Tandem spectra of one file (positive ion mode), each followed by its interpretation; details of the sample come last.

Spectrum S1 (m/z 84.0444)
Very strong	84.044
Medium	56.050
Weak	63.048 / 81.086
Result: C4H6NO+; most likely C4H5NO as [M+H]+. No structure assigned. (p = 0.90). Elutes at 477 s.
Peak formulas, by exact mass: m/z 56.050 C3H6N+ loss of CO; m/z 84.044 C4H6NO+ (precursor)
Structure candidates for C4H5NO [M+H]+, most likely first: 3-methylideneazetidin-2-one, C=C1CNC1=O: 6%; allyl isocyanate, C=CCN=C=O: 4%; other: 90%

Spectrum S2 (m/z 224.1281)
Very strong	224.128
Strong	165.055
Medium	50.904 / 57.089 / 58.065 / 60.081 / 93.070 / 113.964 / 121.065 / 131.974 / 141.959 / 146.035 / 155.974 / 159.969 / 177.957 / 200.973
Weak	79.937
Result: The ion is C12H18NO3+. (p = 1.00). Elutes at 479 s.
Peak formulas, by exact mass: m/z 58.065 C3H8N+; m/z 60.081 C3H10N+; m/z 93.070 C7H9+; m/z 121.065 C8H9O+; m/z 146.035 C9H6O2+•; m/z 165.055 C9H9O3+ loss of C3H9N; m/z 224.128 C12H18NO3+ (precursor)

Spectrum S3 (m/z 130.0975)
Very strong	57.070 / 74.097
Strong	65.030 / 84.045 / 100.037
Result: The ion is C5H12N3O+. (p = 0.98). Elutes at 479 s.
Peak formulas, by exact mass: m/z 57.070 C4H9+ loss of CH3N3O; m/z 74.097 C4H12N+ loss of CN2O; m/z 84.045 C4H6NO+ loss of CH6N2

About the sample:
Sample origin: Komagataella phaffii
Acquired on: Q Exactive HF
Preparation in this study: HILIC separation on ACQUITY UPLC BEH Amide column (2.1x100 mm, 1.7 um); A: water, 10 mM ammonium formate, 0.1% formic acid; B: 80% acetonitrile, same additives; Q Exactive HF, data-dependent MS/MS.
Study design: HILIC LC-MS/MS metabolomics of the yeast Komagataella phaffii, acquired in positive ion mode on a Q Exactive HF. The dataset holds a single run, so it supports no group comparison.
Method: HILIC BEH Amide, positive mode, ddMS2, Q Exactive HF
Carbon isotope: 12C (unlabelled)
Dataset: Komagataella phaffii metabolites BEH Amide 10mM HCOONH4 15min
Tags: yeast, HILIC, metabolites
